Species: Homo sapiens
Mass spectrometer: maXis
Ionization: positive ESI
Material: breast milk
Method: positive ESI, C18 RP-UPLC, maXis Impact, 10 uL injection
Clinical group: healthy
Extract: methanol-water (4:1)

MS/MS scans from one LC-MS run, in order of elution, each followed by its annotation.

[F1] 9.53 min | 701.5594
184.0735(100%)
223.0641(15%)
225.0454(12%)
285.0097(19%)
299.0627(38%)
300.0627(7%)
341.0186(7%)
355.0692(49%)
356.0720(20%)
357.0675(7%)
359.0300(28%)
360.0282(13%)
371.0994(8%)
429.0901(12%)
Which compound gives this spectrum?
Fragments are those of a sphingomyelin. Mass fits SM 34:2;O2, C39H77N2O6P, as [M+H]+. Sum composition; the individual chains are not resolved.
Annotated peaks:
184.0735 C5H15NO4P+

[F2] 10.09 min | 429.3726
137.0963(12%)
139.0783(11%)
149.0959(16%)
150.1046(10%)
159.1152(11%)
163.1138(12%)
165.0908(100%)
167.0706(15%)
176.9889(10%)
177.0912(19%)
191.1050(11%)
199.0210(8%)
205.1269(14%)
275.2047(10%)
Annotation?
The ion is C29H49O2+. (p = 0.98).
Annotated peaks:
177.0912 C11H13O2+
165.0908 C10H13O2+
149.0959 C10H13O+
137.0963 C9H13O+

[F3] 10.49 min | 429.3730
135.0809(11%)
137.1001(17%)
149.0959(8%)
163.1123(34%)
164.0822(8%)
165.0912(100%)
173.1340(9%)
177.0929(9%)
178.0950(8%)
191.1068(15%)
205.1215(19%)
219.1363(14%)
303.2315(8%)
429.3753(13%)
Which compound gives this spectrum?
The ion is C29H49O2+. (p = 0.99).
Annotated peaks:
429.3753 C29H49O2+ precursor
303.2315 C20H31O2+
205.1215 C13H17O2+
191.1068 C12H15O2+
165.0912 C10H13O2+
163.1123 C11H15O+
149.0959 C10H13O+
135.0809 C9H11O+

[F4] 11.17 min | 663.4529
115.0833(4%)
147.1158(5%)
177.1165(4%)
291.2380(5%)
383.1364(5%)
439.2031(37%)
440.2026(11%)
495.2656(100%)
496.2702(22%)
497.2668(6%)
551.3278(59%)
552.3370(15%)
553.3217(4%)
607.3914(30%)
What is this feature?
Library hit: Tris(2,4-di-tert-butylphenyl)phosphate; C42H63O4P; [M+H]+; CC(C)(C)c1ccc(OP(=O)(Oc2ccc(C(C)(C)C)cc2C(C)(C)C)Oc2ccc(C(C)(C)C)cc2C(C)(C)C)c(C(C)(C)C)c1. Class: Organic acids and derivatives / Organic phosphoric acids and derivatives.
Annotated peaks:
607.3914 C38H56O4P+
552.3370 C34H49O4P+•
551.3278 C34H48O4P+
495.2656 C30H40O4P+
439.2031 C26H32O4P+
